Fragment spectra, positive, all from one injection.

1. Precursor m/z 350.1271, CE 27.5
strong (>30%): 152.0529 [C8H10NS+] 170.0636 [C8H12NOS+]
medium (5-30%): 69.0342 [C4H5O+] 85.0291 [C4H5O2+] 97.0289 [C5H5O2+] 99.0267 [C5H7S+] 154.0686 [C8H12NS+] 188.0740 [C8H14NO2S+] 332.1162 [C14H22NO6S+ loss of H2O] 350.1279 [C14H24NO7S+ (precursor)]
weak (<5%): 65.0393 70.0658 140.0533 [C7H10NS+] 179.0338
ID: Composition C14H24NO7S+; not identified further. Confidence 0.98.

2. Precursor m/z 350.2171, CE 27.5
strong (>30%): 93.0705 [C7H9+] 100.1126 135.1169 [C10H15+]
medium (5-30%): 55.0551 [C4H7+] 69.0342 [C4H5O+] 69.0707 [C5H9+] 79.0549 [C6H7+] 81.0707 [C6H9+] 83.0863 [C6H11+] 85.0291 [C4H5O2+] 97.0654 [C6H9O+] 107.0860 [C8H11+] 145.0497 [C6H9O4+] 153.1273 [C10H17O+] 182.1536 [C11H20NO+] 210.1488 277.2296 340.7609
ID: Composition C16H32NO7+; not identified further. Likely class: Prenol lipids. Confidence 1.00.

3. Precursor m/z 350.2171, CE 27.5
strong (>30%): 85.0291 [C4H5O2+] 93.0704 [C7H9+] 100.1126 107.0859 [C8H11+] 135.1169 [C10H15+]
medium (5-30%): 55.0552 [C4H7+] 79.0549 [C6H7+] 81.0707 [C6H9+] 83.0861 [C6H11+] 86.0970 97.0653 [C6H9O+] 101.1159 120.0812 145.0496 [C6H9O4+] 153.1275 [C10H17O+] 210.1493 277.2295 340.7606
ID: Composition C16H32NO7+; not identified further. Likely class: Prenol lipids. Confidence 1.00.

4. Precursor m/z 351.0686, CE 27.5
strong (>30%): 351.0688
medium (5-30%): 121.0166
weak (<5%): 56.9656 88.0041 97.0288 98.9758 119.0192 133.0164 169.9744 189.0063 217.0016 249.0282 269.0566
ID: No annotation.

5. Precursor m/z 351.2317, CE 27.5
strong (>30%): 93.0704 [C7H9+] 95.0862 [C7H11+] 105.0703 [C8H9+] 107.0859 [C8H11+] 119.0857 [C9H11+] 121.1014 [C9H13+] 131.0858 [C10H11+] 133.1013 [C10H13+] 145.1011 [C11H13+] 157.1014 [C12H13+] 351.2309 [C24H31O2+ (precursor)]
medium (5-30%): 67.0550 [C5H7+] 81.0705 [C6H9+] 91.0548 [C7H7+] 109.1015 [C8H13+] 159.1168 [C12H15+] 183.1169 [C14H15+] 187.1482 [C14H19+]
ID: Composition C24H31O2+; not identified further. Confidence 1.00.
Structure candidates, most likely first: 7% Bufalin, CC12CCC(O)CC1CCC1C2CCC2(C)C(c3ccc(=O)oc3)CCC12O as [M+H-2H2O]+; 4% CC1=CC2=CCC3C(C(O)CC4(C)C3C3CC3C43CCC(=O)O3)C2(C)CC1 as [M+H-H2O]+; 89% something else

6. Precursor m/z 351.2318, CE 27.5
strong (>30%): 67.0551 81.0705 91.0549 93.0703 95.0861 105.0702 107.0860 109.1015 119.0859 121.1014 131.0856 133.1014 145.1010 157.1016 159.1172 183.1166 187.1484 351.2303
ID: No confident match or formula.

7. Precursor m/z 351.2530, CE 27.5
strong (>30%): 67.0551 [C5H7+] 71.0863 [C5H11+] 79.0550 [C6H7+] 81.0706 [C6H9+] 91.0548 [C7H7+] 93.0704 [C7H9+] 95.0861 [C7H11+] 99.0809 [C6H11O+] 107.0859 [C8H11+] 135.1170 [C10H15+] 179.1432 [C12H19O+] 277.2163 [C18H29O2+ loss of C3H6O2] 351.2532 [C21H35O4+ (precursor)]
medium (5-30%): 55.0551 [C4H7+] 69.0707 [C5H9+] 105.0703 [C8H9+] 121.1015 [C9H13+] 151.1118 [C10H15O+]
ID: Composition C21H35O4+; not identified further. Confidence 1.00.

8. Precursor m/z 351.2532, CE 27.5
strong (>30%): 67.0551 [C5H7+] 81.0706 [C6H9+] 93.0705 [C7H9+] 95.0497 [C6H7O+] 165.1277 [C11H17O+] 277.2166 [C18H29O2+ loss of C3H6O2] 289.2165 [C19H29O2+ loss of C2H6O2] 351.2531 [C21H35O4+ (precursor)]
medium (5-30%): 55.0552 [C4H7+] 69.0708 [C5H9+] 79.0550 [C6H7+] 81.0342 [C5H5O+] 91.0549 [C7H7+] 95.0861 [C7H11+] 105.0703 [C8H9+] 107.0860 [C8H11+] 109.0652 [C7H9O+] 151.1120 [C10H15O+]
ID: Composition C21H35O4+; not identified further. Confidence 0.99.

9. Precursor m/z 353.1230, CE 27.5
strong (>30%): 79.0549 [C6H7+] 81.0706 [C6H9+] 91.0547 [C7H7+] 95.0497 [C6H7O+] 105.0703 [C8H9+] 107.0858 [C8H11+] 111.0808 [C7H11O+] 142.0778 [C11H10+•] 143.0855 [C11H11+] 145.1015 [C11H13+] 157.1012 [C12H13+] 159.1169 [C12H15+] 161.0962 [C11H13O+] 163.1118 [C11H15O+] 185.0960 [C13H13O+] 203.1066 [C13H15O2+] 213.0911 [C14H13O2+] 231.1014 [C14H15O3+]
ID: Ion C17H21O8+, likely [M+H]+ of C17H20O8; structure open. Confidence 0.88.

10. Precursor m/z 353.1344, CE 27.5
strong (>30%): 179.0340 [C9H7O4+] 289.1180 [C15H17N2O4+ loss of CH2O2 + H2O] 317.1131 [C16H17N2O5+ loss of 2 H2O] 335.1237 [C16H19N2O6+ loss of H2O]
medium (5-30%): 56.9656 69.0342 [C4H5O+] 85.0291 [C4H5O2+] 123.0442 [C7H7O2+] 127.0392 [C6H7O3+] 133.0285 [C8H5O2+] 164.0703 [C9H10NO2+] 271.1076 [C15H15N2O3+ loss of CH6O4] 272.0927 [C15H14NO4+ loss of CH7NO3] 275.1024 [C14H15N2O4+ loss of C2H6O3] 290.1012 300.0859 318.0972 [C16H16NO6+ loss of H2O + NH3] 336.1070
ID: Composition C16H21N2O7+; not identified further. Confidence 0.98.

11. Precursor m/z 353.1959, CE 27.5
strong (>30%): 107.0861 [C8H11+] 119.0859 [C9H11+] 173.1326 [C13H17+] 191.1431 [C13H19O+]
medium (5-30%): 69.0343 [C4H5O+] 81.0706 [C6H9+] 85.0291 [C4H5O2+] 93.0704 [C7H9+] 95.0861 [C7H11+] 97.0290 [C5H5O2+] 121.1014 [C9H13+] 133.1015 [C10H13+] 135.0807 [C9H11O+] 135.1170 [C10H15+] 147.1170 [C11H15+] 149.1329 [C11H17+] 175.1484 [C13H19+] 353.1971 [C19H29O6+ (precursor)]
ID: Composition C19H29O6+; not identified further. Confidence 0.99.

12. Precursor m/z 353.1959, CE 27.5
strong (>30%): 67.0551 [C5H7+] 69.0343 [C4H5O+] 69.0707 [C5H9+] 81.0706 [C6H9+] 85.0291 [C4H5O2+] 93.0705 [C7H9+] 95.0861 [C7H11+] 107.0860 [C8H11+] 109.0651 [C7H9O+] 109.1017 [C8H13+] 119.0859 [C9H11+] 121.1015 [C9H13+] 123.1172 [C9H15+] 135.1170 [C10H15+] 149.1326 [C11H17+] 173.1324 [C13H17+] 191.1434 [C13H19O+] 353.1961 [C19H29O6+ (precursor)]
ID: Composition C19H29O6+; not identified further. Confidence 1.00.

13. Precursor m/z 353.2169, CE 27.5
strong (>30%): 95.0861 [C7H11+] 113.0965 [C7H13O+] 173.1539 [C10H21O2+] 191.1434 [C13H19O+] 191.1644 [C10H23O3+]
medium (5-30%): 67.0551 [C5H7+] 69.0343 [C4H5O+] 69.0707 [C5H9+] 71.0499 [C4H7O+] 81.0706 [C6H9+] 85.0291 [C4H5O2+] 93.0705 [C7H9+] 97.1017 [C7H13+] 105.0704 [C8H9+] 107.0860 [C8H11+] 111.0810 [C7H11O+] 137.1326 [C10H17+] 185.0961 [C13H13O+]
ID: Ion C16H33O8+, likely [M+H]+ of C16H32O8; structure open. Likely class: Fatty Acyls. Confidence 0.96.

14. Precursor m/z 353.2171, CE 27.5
strong (>30%): 81.0705 [C6H9+] 85.0654 [C5H9O+] 95.0861 [C7H11+] 99.0810 [C6H11O+] 137.1326 [C10H17+] 155.1431 [C10H19O+] 173.1536 [C10H21O2+] 191.1641 [C10H23O3+]
medium (5-30%): 55.0551 [C4H7+] 57.0707 [C4H9+] 67.0551 [C5H7+] 69.0706 [C5H9+] 69.8933 85.0291 [C4H5O2+] 105.0705 [C8H9+] 107.0858 [C8H11+] 121.1016 [C9H13+] 191.1439 [C13H19O+]
ID: Ion C16H33O8+, likely [M+H]+ of C16H32O8; structure open. Likely class: Fatty Acyls. Confidence 0.98.

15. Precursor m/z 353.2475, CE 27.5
strong (>30%): 95.0497 [C6H7O+] 105.0704 [C8H9+] 107.0859 [C8H11+] 119.0857 [C9H11+] 157.1013 [C12H13+] 161.0962 [C11H13O+] 353.2479 [C24H33O2+ (precursor)]
medium (5-30%): 81.0707 [C6H9+] 91.0548 [C7H7+] 93.0705 [C7H9+] 121.1013 [C9H13+] 131.0858 [C10H11+] 133.1014 [C10H13+] 135.0806 [C9H11O+] 135.1171 [C10H15+] 143.0855 [C11H11+] 145.1012 [C11H13+] 335.2374 [C24H31O+ loss of H2O]
ID: Composition C24H33O2+; not identified further. Confidence 1.00.

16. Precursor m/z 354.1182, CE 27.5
strong (>30%): 174.0551 [C10H8NO2+] 192.0655 [C10H10NO3+] 354.1181 [C16H20NO8+ (precursor)]
medium (5-30%): 69.0344 [C4H5O+] 69.0705 [C5H9+] 70.0658 [C4H8N+] 84.0813 [C5H10N+] 85.0290 [C4H5O2+] 86.0970 [C5H12N+] 97.0288 [C5H5O2+] 103.0757 [C5H11O2+] 115.0755 [C6H11O2+] 118.0653 [C8H8N+] 136.0760 [C8H10NO+] 146.0603 [C9H8NO+] 149.1171 164.0708 [C9H10NO2+] 193.0497 [C10H9O4+]
ID: Composition C16H20NO8+; not identified further. Confidence 1.00.

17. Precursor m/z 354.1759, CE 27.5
strong (>30%): 79.0549 [C6H7+] 139.0754 [C8H11O2+] 157.0861 [C8H13O3+] 175.0967 [C8H15O4+]
medium (5-30%): 61.0293 [C2H5O2+] 85.0288 [C4H5O2+] 88.1125 91.0583 93.0704 [C7H9+] 97.0288 [C5H5O2+] 97.0653 [C6H9O+] 121.0650 [C8H9O+] 164.0707 [C9H10NO2+] 182.0813 [C9H12NO3+] 237.0284
weak (<5%): 56.9656 69.0344 [C4H5O+] 309.0859
ID: Ion C14H28NO9+, likely [M+NH4]+ of C14H24O9; structure open. Confidence 0.95.

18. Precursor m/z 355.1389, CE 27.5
strong (>30%): 55.0551 [C4H7+] 67.0550 [C5H7+] 79.0549 [C6H7+] 81.0705 [C6H9+] 83.0862 [C6H11+] 91.0544 [C7H7+] 93.0704 [C7H9+] 95.0497 [C6H7O+] 95.0861 [C7H11+] 105.0703 [C8H9+] 107.0859 [C8H11+] 109.1014 [C8H13+] 145.1012 [C11H13+] 159.1170 [C12H15+] 187.1119 [C13H15O+] 205.1227 [C13H17O2+] 215.1069 [C14H15O2+] 337.1287 [C17H21O7+ loss of H2O]
ID: Ion C17H23O8+, likely [M+H]+ of C17H22O8; structure open. Confidence 0.94.

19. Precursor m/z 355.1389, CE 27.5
strong (>30%): 79.0550 [C6H7+] 81.0706 [C6H9+] 91.0546 [C7H7+] 93.0705 [C7H9+] 95.0861 [C7H11+] 99.0445 [C5H7O2+] 105.0704 [C8H9+] 107.0860 [C8H11+] 109.1016 [C8H13+] 119.0858 [C9H11+] 131.0858 [C10H11+] 145.1013 [C11H13+] 159.1169 [C12H15+] 187.1118 [C13H15O+] 205.1225 [C13H17O2+] 215.1072 [C14H15O2+]
medium (5-30%): 67.0551 [C5H7+] 95.0497 [C6H7O+]
ID: Ion C17H23O8+, likely [M+H]+ of C17H22O8; structure open. Confidence 0.94.

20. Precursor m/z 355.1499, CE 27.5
strong (>30%): 136.0758 [C8H10NO+] 164.0707 [C9H10NO2+] 182.0813 [C9H12NO3+]
medium (5-30%): 91.0583 110.0604 [C6H8NO+] 126.0551 [C6H8NO2+] 319.1287 [C16H19N2O5+ loss of 2 H2O]
weak (<5%): 69.8864 82.0658 [C5H8N+] 302.1019
ID: Ion C16H23N2O7+; neutral C16H22N2O7, RDBE 7; structure open.

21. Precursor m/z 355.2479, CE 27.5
strong (>30%): 55.0551 [C4H7+] 67.0551 [C5H7+] 69.0706 [C5H9+] 79.0549 [C6H7+] 81.0705 [C6H9+] 93.0704 [C7H9+] 95.0497 [C6H7O+] 95.0860 [C7H11+] 97.0653 [C6H9O+] 97.1017 [C7H13+] 105.0702 [C8H9+] 107.0859 [C8H11+] 109.1014 [C8H13+] 121.1014 [C9H13+] 135.0804 [C9H11O+] 153.0910 [C9H13O2+] 319.2272 [C20H31O3+ loss of 2 H2O] 355.2489 [C20H35O5+ (precursor)]
ID: C20H35O5+ fits the precursor and fragments; [M+H]+ of C20H34O5. Structure not assigned.

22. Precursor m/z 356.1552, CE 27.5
strong (>30%): 69.0343 [C4H5O+] 85.0291 [C4H5O2+] 87.0084 [C3H3O3+] 97.0291 [C5H5O2+] 105.0187 [C3H5O4+] 127.0393 [C6H7O3+] 195.0291 [C9H7O5+]
medium (5-30%): 61.0292 [C2H5O2+] 70.0755 73.0655 [C4H9O+] 81.0342 [C5H5O+] 97.0654 [C6H9O+] 99.0445 [C5H7O2+] 109.0289 [C6H5O2+] 145.0495 [C6H9O4+] 147.0444 [C9H7O2+] 231.0500 249.0614
ID: Ion C13H26NO10+, likely [M+NH4]+ of C13H22O10; structure open. Confidence 0.98.

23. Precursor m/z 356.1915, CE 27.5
strong (>30%): 131.1068 [C7H15O2+]
medium (5-30%): 57.0343 [C3H5O+] 85.0291 [C4H5O2+] 86.0972 95.0861 [C7H11+] 97.0289 [C5H5O2+] 113.0966 [C7H13O+] 177.1123 [C8H17O4+] 193.0493 [C10H9O4+] 194.0531
weak (<5%): 69.0342 [C4H5O+] 70.0658 81.0704 127.0393
ID: Ion C14H30NO9+, likely [M+NH4]+ of C14H26O9; structure open. Confidence 0.94.

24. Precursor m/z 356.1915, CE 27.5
strong (>30%): 117.0913 [C6H13O2+] 177.1123 [C8H17O4+]
medium (5-30%): 57.0344 [C3H5O+] 71.0499 [C4H7O+] 71.0863 [C5H11+] 81.0705 [C6H9+] 85.0291 [C4H5O2+] 99.0810 [C6H11O+] 109.0651 [C7H9O+] 141.0911 [C8H13O2+] 145.0860 [C7H13O3+] 159.1016 [C8H15O3+]
weak (<5%): 69.0343 85.0657 127.0755
ID: Ion C14H30NO9+, likely [M+NH4]+ of C14H26O9; structure open. Confidence 0.98.

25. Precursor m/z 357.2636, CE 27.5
strong (>30%): 55.0551 [C4H7+] 67.0551 [C5H7+] 69.0707 [C5H9+] 81.0706 [C6H9+] 93.0705 [C7H9+] 95.0861 [C7H11+] 97.1018 [C7H13+] 107.0859 [C8H11+] 109.1017 [C8H13+] 121.1015 [C9H13+] 123.1171 [C9H15+] 139.1118 [C9H15O+] 157.1220 285.0997 303.2321 [C20H31O2+ loss of 3 H2O] 321.2422 [C20H33O3+ loss of 2 H2O]
medium (5-30%): 97.0653 [C6H9O+] 105.0704 [C8H9+]
ID: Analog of FA 18:1;O2; mass difference +42.0106, +C2H2O. (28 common, 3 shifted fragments) That gives C20H36O5 ([M+H]+). The scaffold is a hypothesis.

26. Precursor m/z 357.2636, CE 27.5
strong (>30%): 55.0551 [C4H7+] 81.0705 [C6H9+] 95.0861 [C7H11+] 97.1017 [C7H13+] 143.1068 [C8H15O2+]
medium (5-30%): 67.0551 [C5H7+] 69.0707 [C5H9+] 93.0705 [C7H9+] 105.0703 [C8H9+] 107.0859 [C8H11+] 109.1015 [C8H13+] 121.1014 [C9H13+] 123.1170 [C9H15+] 125.0963 [C8H13O+] 189.1126 [C9H17O4+] 285.0993 321.2422 [C20H33O3+ loss of 2 H2O] 339.2541 [C20H35O4+ loss of H2O]
ID: Composition C20H37O5+; not identified further. Confidence 0.99.

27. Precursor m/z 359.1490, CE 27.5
strong (>30%): 85.0291 [C4H5O2+] 107.0860 [C8H11+] 137.0598 [C8H9O2+] 197.1173 [C11H17O3+]
medium (5-30%): 69.0343 [C4H5O+] 86.0970 97.0289 [C5H5O2+] 105.0702 [C8H9+] 133.1013 [C10H13+] 135.1171 [C10H15+] 145.0496 [C6H9O4+] 175.0754 [C11H11O2+] 179.1068 [C11H15O2+] 187.0755 [C12H11O2+] 270.0882 291.0999 323.1282 [C20H19O4+ loss of 2 H2O] 341.1400 [C20H21O5+ loss of H2O]
ID: Level 4: C20H22O6 | [M+H]+.

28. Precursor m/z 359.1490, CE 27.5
strong (>30%): 85.0291 [C4H5O2+] 107.0860 [C8H11+] 137.0598 [C8H9O2+] 197.1173 [C11H17O3+]
medium (5-30%): 69.0343 [C4H5O+] 86.0970 97.0289 [C5H5O2+] 105.0702 [C8H9+] 133.1013 [C10H13+] 135.1171 [C10H15+] 145.0496 [C6H9O4+] 175.0754 [C11H11O2+] 179.1068 [C11H15O2+] 187.0755 [C12H11O2+] 270.0882 291.0999 323.1282 [C20H19O4+ loss of 2 H2O] 341.1400 [C20H21O5+ loss of H2O]
ID: Formula only (level 4): C20H22O6, [M+H]+.

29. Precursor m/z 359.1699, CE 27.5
strong (>30%): 197.1174 [C11H17O3+]
medium (5-30%): 85.0291 [C4H5O2+] 105.0703 [C8H9+] 107.0860 [C8H11+] 119.0858 [C9H11+] 133.1013 [C10H13+] 151.1118 [C10H15O+] 167.1068 [C10H15O2+] 179.1068 [C11H15O2+]
weak (<5%): 86.0971 93.0705 [C7H9+] 97.0292 121.1015 [C9H13+] 161.0964 [C11H13O+]
ID: Ion C17H27O8+, likely [M+H]+ of C17H26O8; structure open. Confidence 0.99.

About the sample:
Species named by the depositors: Causonis japonica
Acquired on: Q Exactive
Study: Reference metabolome of Causonis japonica, several tissues, redundant spectra removed
